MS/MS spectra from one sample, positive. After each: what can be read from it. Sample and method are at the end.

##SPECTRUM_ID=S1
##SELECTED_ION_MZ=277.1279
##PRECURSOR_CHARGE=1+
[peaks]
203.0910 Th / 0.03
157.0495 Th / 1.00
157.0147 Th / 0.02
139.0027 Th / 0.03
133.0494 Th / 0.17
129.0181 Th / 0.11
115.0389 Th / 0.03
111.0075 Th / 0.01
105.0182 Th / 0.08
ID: Neutral formula C12H20O7 ([M+H]+); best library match Triethyl citrate, SMILES CCOC(=O)CC(O)(CC(=O)OCC)C(=O)OCC. Class: Carboxylic acids and derivatives. RT = 3.4 min.
Fragment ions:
- m/z 203.0910 C9H15O5+ (C3H6O2 lost)
- m/z 157.0495 C7H9O4+
- m/z 133.0494 C5H9O4+
- m/z 129.0181 C5H5O4+
- m/z 115.0389 C5H7O3+
- m/z 105.0182 C3H5O4+

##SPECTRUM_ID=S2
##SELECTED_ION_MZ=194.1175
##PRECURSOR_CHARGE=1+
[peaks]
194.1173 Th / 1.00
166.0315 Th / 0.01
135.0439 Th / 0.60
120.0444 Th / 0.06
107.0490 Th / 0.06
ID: The ion is C11H16NO2+. RT = 3.5 min.
Fragment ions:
- m/z 194.1173 C11H16NO2+ precursor
- m/z 135.0439 C8H7O2+ (C3H9N lost)
- m/z 120.0444 C7H6NO+ (C4H10O lost)
- m/z 107.0490 C7H7O+ (C4H9NO lost)

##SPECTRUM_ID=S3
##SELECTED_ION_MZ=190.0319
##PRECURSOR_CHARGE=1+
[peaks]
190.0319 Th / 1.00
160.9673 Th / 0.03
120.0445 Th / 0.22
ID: The ion is C10H8NOS+. May be an in-source fragment. RT = 3.5 min.
Fragment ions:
- m/z 190.0319 C10H8NOS+ precursor
- m/z 120.0445 C7H6NO+ (C3H2S lost)

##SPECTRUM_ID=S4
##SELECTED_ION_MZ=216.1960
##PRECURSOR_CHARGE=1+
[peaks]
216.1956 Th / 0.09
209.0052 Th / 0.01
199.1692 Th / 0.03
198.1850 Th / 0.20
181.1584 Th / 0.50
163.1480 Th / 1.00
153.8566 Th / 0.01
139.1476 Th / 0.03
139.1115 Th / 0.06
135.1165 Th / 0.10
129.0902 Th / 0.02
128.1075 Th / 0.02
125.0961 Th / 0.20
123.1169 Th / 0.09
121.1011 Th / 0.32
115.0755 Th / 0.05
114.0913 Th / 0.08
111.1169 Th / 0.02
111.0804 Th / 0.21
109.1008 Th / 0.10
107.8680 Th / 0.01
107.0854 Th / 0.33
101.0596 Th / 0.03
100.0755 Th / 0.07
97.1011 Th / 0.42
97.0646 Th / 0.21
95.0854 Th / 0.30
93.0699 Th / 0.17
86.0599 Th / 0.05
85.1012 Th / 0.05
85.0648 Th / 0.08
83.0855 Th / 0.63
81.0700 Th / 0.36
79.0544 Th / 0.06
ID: The ion is C12H26NO2+. RT = 3.4 min.
Fragment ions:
- m/z 216.1956 C12H26NO2+ precursor
- m/z 198.1850 C12H24NO+ (H2O lost)
- m/z 181.1584 C12H21O+ (H2O + NH3 lost)
- m/z 163.1480 C12H19+ (2 H2O + NH3 lost)
- m/z 139.1115 C9H15O+ (C3H11NO lost)
- m/z 135.1165 C10H15+ (C2H11NO2 lost)
- m/z 123.1169 C9H15+ (C3H11NO2 lost)
- m/z 121.1011 C9H13+ (C3H13NO2 lost)
- m/z 115.0755 C6H11O2+
- m/z 114.0913 C6H12NO+
- m/z 111.0804 C7H11O+
- m/z 109.1008 C8H13+
- m/z 107.0854 C8H11+
- m/z 100.0755 C5H10NO+
- m/z 97.1011 C7H13+
- m/z 97.0646 C6H9O+
- m/z 95.0854 C7H11+
- m/z 93.0699 C7H9+
- m/z 86.0599 C4H8NO+
- m/z 85.1012 C6H13+
- m/z 85.0648 C5H9O+
- m/z 83.0855 C6H11+
- m/z 81.0700 C6H9+
- m/z 79.0544 C6H7+

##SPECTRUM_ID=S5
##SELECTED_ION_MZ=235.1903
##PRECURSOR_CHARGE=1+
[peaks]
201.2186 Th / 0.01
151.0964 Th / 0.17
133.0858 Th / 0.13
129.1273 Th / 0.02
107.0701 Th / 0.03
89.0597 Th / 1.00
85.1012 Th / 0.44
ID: Ion C12H27O4+, likely [M+H]+ of C12H26O4; structure open. Likely class: Organooxygen compounds. RT = 3.8 min.
Fragment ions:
- m/z 151.0964 C6H15O4+ (C6H12 lost)
- m/z 133.0858 C6H13O3+
- m/z 89.0597 C4H9O2+
- m/z 85.1012 C6H13+
Chance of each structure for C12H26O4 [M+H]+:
- 2-[2-(2-hexoxyethoxy)ethoxy]ethanol, CCCCCCOCCOCCOCCO 55%
- 2-[2-[2-(4-methylpentoxy)ethoxy]ethoxy]ethanol, CC(C)CCCOCCOCCOCCO 11%
- CCC(C)CCOCCOCCOCCO (in silico) 3%
- something else 31%

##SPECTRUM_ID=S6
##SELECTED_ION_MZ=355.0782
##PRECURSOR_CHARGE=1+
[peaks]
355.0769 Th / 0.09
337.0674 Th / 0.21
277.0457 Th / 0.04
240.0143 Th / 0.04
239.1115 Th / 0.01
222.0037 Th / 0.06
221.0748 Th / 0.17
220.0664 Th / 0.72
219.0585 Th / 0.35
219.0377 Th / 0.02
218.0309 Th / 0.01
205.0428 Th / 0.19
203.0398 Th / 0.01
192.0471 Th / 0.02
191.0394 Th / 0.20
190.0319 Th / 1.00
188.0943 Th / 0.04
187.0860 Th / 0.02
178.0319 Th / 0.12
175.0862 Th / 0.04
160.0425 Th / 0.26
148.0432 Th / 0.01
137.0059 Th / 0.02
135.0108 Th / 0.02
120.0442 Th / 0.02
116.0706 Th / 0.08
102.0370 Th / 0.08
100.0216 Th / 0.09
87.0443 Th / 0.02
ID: Ion C15H19N2O4S2+, likely [M+H]+ of C15H18N2O4S2; structure open. Likely class: Carboxylic acids and derivatives. RT = 3.8 min.
Fragment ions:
- m/z 355.0769 C15H19N2O4S2+ precursor
- m/z 337.0674 C15H17N2O3S2+ (H2O lost)
- m/z 240.0143 C10H10NO2S2+
- m/z 222.0037 C10H8NOS2+
- m/z 221.0748 C11H13N2OS+
- m/z 220.0664 C11H12N2OS+•
- m/z 219.0585 C11H11N2OS+
- m/z 205.0428 C10H9N2OS+
- m/z 191.0394 C10H9NOS+•
- m/z 190.0319 C10H8NOS+
- m/z 178.0319 C9H8NOS+
- m/z 160.0425 C6H10NO2S+
- m/z 116.0706 C5H10NO2+
- m/z 102.0370 C4H8NS+
- m/z 100.0216 C4H6NS+

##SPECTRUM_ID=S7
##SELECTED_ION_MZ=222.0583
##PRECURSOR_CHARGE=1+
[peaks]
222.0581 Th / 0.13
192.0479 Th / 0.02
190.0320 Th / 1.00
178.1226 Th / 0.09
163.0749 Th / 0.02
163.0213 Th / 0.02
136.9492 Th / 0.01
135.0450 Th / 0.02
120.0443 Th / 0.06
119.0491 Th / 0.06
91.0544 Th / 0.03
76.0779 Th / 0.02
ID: Ion C11H12NO2S+, likely [M+H]+ of C11H11NO2S; structure open. RT = 3.5 min.
Fragment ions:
- m/z 222.0581 C11H12NO2S+ precursor
- m/z 190.0320 C10H8NOS+ (CH4O lost)
- m/z 120.0443 C7H6NO+
- m/z 119.0491 C8H7O+
Chance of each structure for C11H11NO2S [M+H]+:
- 2-[4-(methoxymethyl)-1,3-thiazol-2-yl]phenol, COCc1csc(-c2ccccc2O)n1 7%
- 4-[4-(methoxymethyl)-1,3-thiazol-2-yl]phenol, COCc1csc(-c2ccc(O)cc2)n1 6%
- something else 87%

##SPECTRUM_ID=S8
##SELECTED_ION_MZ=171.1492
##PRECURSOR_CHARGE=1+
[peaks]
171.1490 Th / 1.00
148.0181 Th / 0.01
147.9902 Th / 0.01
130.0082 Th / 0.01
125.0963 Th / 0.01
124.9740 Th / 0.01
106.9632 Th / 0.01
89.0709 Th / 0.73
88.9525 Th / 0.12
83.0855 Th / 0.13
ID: Ion C9H19N2O+, likely [M+H]+ of C9H18N2O; structure open. RT = 2.8 min.
Fragment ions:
- m/z 171.1490 C9H19N2O+ precursor
- m/z 89.0709 C3H9N2O+ (C6H10 lost)
- m/z 83.0855 C6H11+ (C3H8N2O lost)
Chance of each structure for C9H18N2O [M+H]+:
- 2-amino-N-cyclohexylpropanamide, CC(N)C(=O)NC1CCCCC1 8%
- 2-(methylamino)-N-(1-methylcyclopentyl)acetamide, CNCC(=O)NC1(C)CCCC1 4%
- 1-Cyclohexyl-3-ethylurea, CCNC(=O)NC1CCCCC1 4%
- something else 84%

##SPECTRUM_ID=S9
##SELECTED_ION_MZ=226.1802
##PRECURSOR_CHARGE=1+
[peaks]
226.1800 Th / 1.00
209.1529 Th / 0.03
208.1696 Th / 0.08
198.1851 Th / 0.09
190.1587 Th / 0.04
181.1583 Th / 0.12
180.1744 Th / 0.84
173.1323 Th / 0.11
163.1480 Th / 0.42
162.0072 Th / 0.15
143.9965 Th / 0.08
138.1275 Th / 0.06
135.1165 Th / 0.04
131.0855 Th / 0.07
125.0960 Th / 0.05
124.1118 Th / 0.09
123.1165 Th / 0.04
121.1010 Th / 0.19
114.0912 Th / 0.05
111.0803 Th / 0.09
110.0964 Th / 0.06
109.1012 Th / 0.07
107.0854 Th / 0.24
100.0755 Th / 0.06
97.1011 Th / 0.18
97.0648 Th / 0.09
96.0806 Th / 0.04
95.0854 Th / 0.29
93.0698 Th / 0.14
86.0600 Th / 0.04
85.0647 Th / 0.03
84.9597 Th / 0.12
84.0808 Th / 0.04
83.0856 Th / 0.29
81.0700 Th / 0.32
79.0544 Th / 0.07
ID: Level 3: related to the [M+H-H2O]+ ion of Brassylic acid, O=C(O)CCCCCCCCCCCC(=O)O, with +HN -O (-0.9840 Da). 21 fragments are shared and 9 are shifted. That gives C13H24NO2+. Treat the relationship as a lead only. RT = 3.7 min.
Fragment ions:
- m/z 226.1800 C13H24NO2+ precursor
- m/z 209.1529 C13H21O2+ (NH3 lost)
- m/z 208.1696 C13H22NO+ (H2O lost)
- m/z 190.1587 C13H20N+ (2 H2O lost)
- m/z 181.1583 C12H21O+ (CH3NO lost)
- m/z 180.1744 C12H22N+ (CH2O2 lost)
- m/z 173.1323 C13H17+ (2 H2O + NH3 lost)
- m/z 163.1480 C12H19+ (CH5NO2 lost)
- m/z 138.1275 C9H16N+ (C4H8O2 lost)
- m/z 135.1165 C10H15+ (C3H9NO2 lost)
- m/z 131.0855 C10H11+ (C3H13NO2 lost)
- m/z 125.0960 C8H13O+
- m/z 124.1118 C8H14N+
- m/z 123.1165 C9H15+
- m/z 121.1010 C9H13+
- m/z 114.0912 C6H12NO+
- m/z 111.0803 C7H11O+
- m/z 110.0964 C7H12N+
- m/z 109.1012 C8H13+
- m/z 107.0854 C8H11+
- m/z 100.0755 C5H10NO+
- m/z 97.1011 C7H13+
- m/z 97.0648 C6H9O+
- m/z 96.0806 C6H10N+
- m/z 95.0854 C7H11+
- m/z 93.0698 C7H9+
- m/z 85.0647 C5H9O+
- m/z 84.0808 C5H10N+
- m/z 83.0856 C6H11+
- m/z 81.0700 C6H9+
- m/z 79.0544 C6H7+

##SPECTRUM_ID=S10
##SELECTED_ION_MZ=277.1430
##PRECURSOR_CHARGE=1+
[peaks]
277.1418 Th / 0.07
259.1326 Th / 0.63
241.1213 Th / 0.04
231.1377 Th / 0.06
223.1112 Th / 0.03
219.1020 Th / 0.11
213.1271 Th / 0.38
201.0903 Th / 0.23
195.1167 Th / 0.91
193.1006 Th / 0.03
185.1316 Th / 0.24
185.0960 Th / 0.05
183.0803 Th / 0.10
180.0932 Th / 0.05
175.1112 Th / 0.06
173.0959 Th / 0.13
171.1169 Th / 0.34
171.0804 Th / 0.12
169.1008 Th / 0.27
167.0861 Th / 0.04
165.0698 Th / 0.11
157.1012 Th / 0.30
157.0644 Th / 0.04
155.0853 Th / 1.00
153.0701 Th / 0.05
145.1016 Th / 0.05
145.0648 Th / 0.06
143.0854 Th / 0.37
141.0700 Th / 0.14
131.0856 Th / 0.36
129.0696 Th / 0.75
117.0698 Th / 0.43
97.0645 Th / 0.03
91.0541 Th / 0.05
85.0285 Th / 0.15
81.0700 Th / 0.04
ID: The ion is C16H21O4+. RT = 3.5 min.
Fragment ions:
- m/z 277.1418 C16H21O4+ precursor
- m/z 259.1326 C16H19O3+ (H2O lost)
- m/z 231.1377 C15H19O2+ (CH2O2 lost)
- m/z 219.1020 C13H15O3+ (C3H6O lost)
- m/z 213.1271 C15H17O+ (CH2O2 + H2O lost)
- m/z 201.0903 C13H13O2+ (C3H8O2 lost)
- m/z 195.1167 C15H15+ (CH6O4 lost)
- m/z 185.1316 C14H17+ (C2H4O4 lost)
- m/z 185.0960 C13H13O+ (C3H8O3 lost)
- m/z 183.0803 C13H11O+ (C3H10O3 lost)
- m/z 175.1112 C12H15O+
- m/z 173.0959 C12H13O+
- m/z 171.1169 C13H15+
- m/z 171.0804 C12H11O+
- m/z 169.1008 C13H13+
- m/z 165.0698 C13H9+
- m/z 157.1012 C12H13+
- m/z 157.0644 C11H9O+
- m/z 155.0853 C12H11+
- m/z 145.1016 C11H13+
- m/z 145.0648 C10H9O+
- m/z 143.0854 C11H11+
- m/z 141.0700 C11H9+
- m/z 131.0856 C10H11+
- m/z 129.0696 C10H9+
- m/z 117.0698 C9H9+
- m/z 91.0541 C7H7+
- m/z 85.0285 C4H5O2+

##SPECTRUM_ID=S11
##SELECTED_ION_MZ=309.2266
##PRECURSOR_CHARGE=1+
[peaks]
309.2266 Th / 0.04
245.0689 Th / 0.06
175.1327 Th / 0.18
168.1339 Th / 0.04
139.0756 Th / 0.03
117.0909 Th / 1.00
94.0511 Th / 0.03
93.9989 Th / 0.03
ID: Ion C15H33O6+, likely [M+H]+ of C15H32O6; structure open. Likely class: Organooxygen compounds. RT = 2.7 min.
Fragment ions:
- m/z 309.2266 C15H33O6+ precursor
- m/z 175.1327 C9H19O3+
- m/z 117.0909 C6H13O2+
Chance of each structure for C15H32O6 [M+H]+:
- PPG (5), CC(O)COC(C)COC(C)COC(C)COC(C)CO 20%
- OCCCOCCCOCCCOCCCOCCCO 10%
- CC(O)COCC(C)OC(C)COCC(C)OC(C)CO 8%
- CC(O)COC(C)COCC(C)OCC(C)OCC(C)O 5%
- CC(O)COCC(C)OCC(C)OCC(C)OCC(C)O (in silico) 3%
- something else 54%

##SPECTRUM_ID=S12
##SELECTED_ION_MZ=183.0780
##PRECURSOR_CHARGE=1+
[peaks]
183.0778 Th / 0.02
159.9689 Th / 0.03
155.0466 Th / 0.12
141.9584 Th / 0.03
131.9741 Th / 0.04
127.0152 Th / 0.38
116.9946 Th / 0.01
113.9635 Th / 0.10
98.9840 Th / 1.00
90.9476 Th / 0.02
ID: Triethyl phosphate, CCOP(=O)(OCC)OCC; C6H15O4P, [M+H]+. No standard was run. Likely class: Organic phosphoric acids and derivatives. RT = 2.7 min.
Fragment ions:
- m/z 183.0778 C6H16O4P+ precursor
- m/z 155.0466 C4H12O4P+ (C2H4 lost)
- m/z 127.0152 C2H8O4P+ (C4H8 lost)
- m/z 98.9840 H4O4P+ (C6H12 lost)
Chance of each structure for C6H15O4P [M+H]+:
- Triethyl phosphate, CCOP(=O)(OCC)OCC 97%
- something else 3%

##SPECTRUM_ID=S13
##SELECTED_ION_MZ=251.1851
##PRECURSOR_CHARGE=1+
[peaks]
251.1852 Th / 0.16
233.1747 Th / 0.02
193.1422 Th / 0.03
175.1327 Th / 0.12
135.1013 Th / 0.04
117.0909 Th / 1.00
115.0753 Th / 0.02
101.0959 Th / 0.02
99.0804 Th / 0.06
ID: The ion is C12H27O5+. Likely class: Organooxygen compounds. RT = 2.4 min.
Fragment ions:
- m/z 251.1852 C12H27O5+ precursor
- m/z 175.1327 C9H19O3+ (C3H8O2 lost)
- m/z 117.0909 C6H13O2+
- m/z 99.0804 C6H11O+

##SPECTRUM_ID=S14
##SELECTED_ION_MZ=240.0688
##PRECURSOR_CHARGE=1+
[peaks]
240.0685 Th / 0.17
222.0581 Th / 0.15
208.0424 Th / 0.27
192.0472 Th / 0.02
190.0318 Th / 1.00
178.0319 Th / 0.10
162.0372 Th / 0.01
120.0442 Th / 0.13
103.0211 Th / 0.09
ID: Ion C11H14NO3S+, likely [M+H]+ of C11H13NO3S; structure open. RT = 3.5 min.
Fragment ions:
- m/z 240.0685 C11H14NO3S+ precursor
- m/z 222.0581 C11H12NO2S+ (H2O lost)
- m/z 208.0424 C10H10NO2S+ (CH4O lost)
- m/z 190.0318 C10H8NOS+ (CH6O2 lost)
- m/z 178.0319 C9H8NOS+ (C2H6O2 lost)
- m/z 120.0442 C7H6NO+
- m/z 103.0211 C4H7OS+
Chance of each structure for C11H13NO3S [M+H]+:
- COC(O)C1CSC(c2ccccc2O)=N1 (in silico) 9%
- COCC1(O)CSC(c2ccccc2O)=N1 (in silico) 4%
- COC1(CO)CSC(c2ccccc2O)=N1 (in silico) 3%
- COC1SC(c2ccccc2O)=NC1CO (in silico) 3%
- something else 81%

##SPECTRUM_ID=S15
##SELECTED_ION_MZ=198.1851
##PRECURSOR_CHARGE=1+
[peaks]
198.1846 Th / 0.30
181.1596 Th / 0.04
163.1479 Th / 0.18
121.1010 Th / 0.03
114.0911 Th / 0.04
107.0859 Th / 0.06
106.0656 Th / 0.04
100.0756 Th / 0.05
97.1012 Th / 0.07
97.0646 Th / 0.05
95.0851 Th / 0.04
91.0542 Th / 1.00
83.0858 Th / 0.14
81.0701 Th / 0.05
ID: The ion is C12H24NO+. RT = 3.7 min.
Fragment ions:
- m/z 198.1846 C12H24NO+ precursor
- m/z 163.1479 C12H19+ (H2O + NH3 lost)
- m/z 114.0911 C6H12NO+ (C6H12 lost)
- m/z 107.0859 C8H11+ (C4H13NO lost)
- m/z 100.0756 C5H10NO+ (C7H14 lost)
- m/z 97.1012 C7H13+
- m/z 97.0646 C6H9O+
- m/z 95.0851 C7H11+
- m/z 91.0542 C7H7+
- m/z 83.0858 C6H11+
- m/z 81.0701 C6H9+

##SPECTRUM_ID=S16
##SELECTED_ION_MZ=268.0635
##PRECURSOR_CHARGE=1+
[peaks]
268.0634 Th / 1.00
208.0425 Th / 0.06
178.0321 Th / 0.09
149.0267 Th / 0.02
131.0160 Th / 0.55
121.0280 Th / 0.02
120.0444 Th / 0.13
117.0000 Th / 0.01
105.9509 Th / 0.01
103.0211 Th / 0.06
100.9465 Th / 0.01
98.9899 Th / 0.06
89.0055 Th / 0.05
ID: Ion C12H14NO4S+, likely [M+H]+ of C12H13NO4S; structure open. RT = 3.9 min.
Fragment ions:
- m/z 268.0634 C12H14NO4S+ precursor
- m/z 208.0425 C10H10NO2S+ (C2H4O2 lost)
- m/z 178.0321 C9H8NOS+ (C3H6O3 lost)
- m/z 131.0160 C5H7O2S+
- m/z 120.0444 C7H6NO+
- m/z 103.0211 C4H7OS+
- m/z 98.9899 C4H3OS+
- m/z 89.0055 C3H5OS+
Chance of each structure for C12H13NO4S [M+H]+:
- COC(=O)C(O)C1CSC(c2ccccc2O)=N1 (in silico) 19%
- something else 81%

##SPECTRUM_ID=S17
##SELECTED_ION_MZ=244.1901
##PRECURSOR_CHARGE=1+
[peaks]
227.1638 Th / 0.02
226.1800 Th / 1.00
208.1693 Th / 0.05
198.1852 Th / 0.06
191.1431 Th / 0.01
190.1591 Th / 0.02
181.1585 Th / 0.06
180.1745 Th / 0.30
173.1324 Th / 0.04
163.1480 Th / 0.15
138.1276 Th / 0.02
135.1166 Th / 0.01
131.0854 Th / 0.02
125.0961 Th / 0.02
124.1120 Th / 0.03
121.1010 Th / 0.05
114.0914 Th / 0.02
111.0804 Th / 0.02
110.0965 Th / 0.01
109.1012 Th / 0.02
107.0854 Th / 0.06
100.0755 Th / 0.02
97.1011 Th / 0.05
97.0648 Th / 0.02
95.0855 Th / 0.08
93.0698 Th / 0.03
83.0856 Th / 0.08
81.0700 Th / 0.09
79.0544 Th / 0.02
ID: Ion C13H26NO3+, likely [M+H]+ of C13H25NO3; structure open. Likely class: Fatty Acyls. RT = 3.7 min.
Fragment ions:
- m/z 226.1800 C13H24NO2+ (H2O lost)
- m/z 208.1693 C13H22NO+ (2 H2O lost)
- m/z 198.1852 C12H24NO+ (CH2O2 lost)
- m/z 181.1585 C12H21O+ (CH5NO2 lost)
- m/z 180.1745 C12H22N+ (CH2O2 + H2O lost)
- m/z 173.1324 C13H17+ (H9NO3 lost)
- m/z 163.1480 C12H19+ (CH7NO3 lost)
- m/z 121.1010 C9H13+
- m/z 107.0854 C8H11+
- m/z 97.1011 C7H13+
- m/z 95.0855 C7H11+
- m/z 83.0856 C6H11+
- m/z 81.0700 C6H9+
Chance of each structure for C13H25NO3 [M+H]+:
- 13-amino-13-oxotridecanoic acid, NC(=O)CCCCCCCCCCCC(=O)O (in silico) 21%
- something else 79%

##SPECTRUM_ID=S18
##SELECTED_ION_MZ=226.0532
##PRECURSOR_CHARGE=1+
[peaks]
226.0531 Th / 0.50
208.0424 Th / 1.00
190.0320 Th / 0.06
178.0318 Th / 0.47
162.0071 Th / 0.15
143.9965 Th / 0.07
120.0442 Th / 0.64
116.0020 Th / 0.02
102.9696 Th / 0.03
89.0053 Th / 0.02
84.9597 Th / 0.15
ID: Ion C10H12NO3S+, likely [M+H]+ of C10H11NO3S; structure open. RT = 2.7 min.
Fragment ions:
- m/z 226.0531 C10H12NO3S+ precursor
- m/z 208.0424 C10H10NO2S+ (H2O lost)
- m/z 190.0320 C10H8NOS+ (2 H2O lost)
- m/z 178.0318 C9H8NOS+ (CH4O2 lost)
- m/z 120.0442 C7H6NO+
Chance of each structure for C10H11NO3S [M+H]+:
- OCC1N=C(c2ccccc2O)SC1O (in silico) 5%
- Oc1ccccc1C1=NC(C(O)O)CS1 (in silico) 4%
- OCC1(O)CSC(c2ccccc2O)=N1 (in silico) 3%
- something else 88%

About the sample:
Species: Pseudomonas
MS platform: Q Exactive
Study design: Bioactivity-guided fractionation of a crude Pseudomonas extract. The extract was separated by solid-phase extraction steps and numbered fractions, which were analysed by LC-MS/MS.
Run details: fraction: 20
Dataset: Fractions Pseudomonas
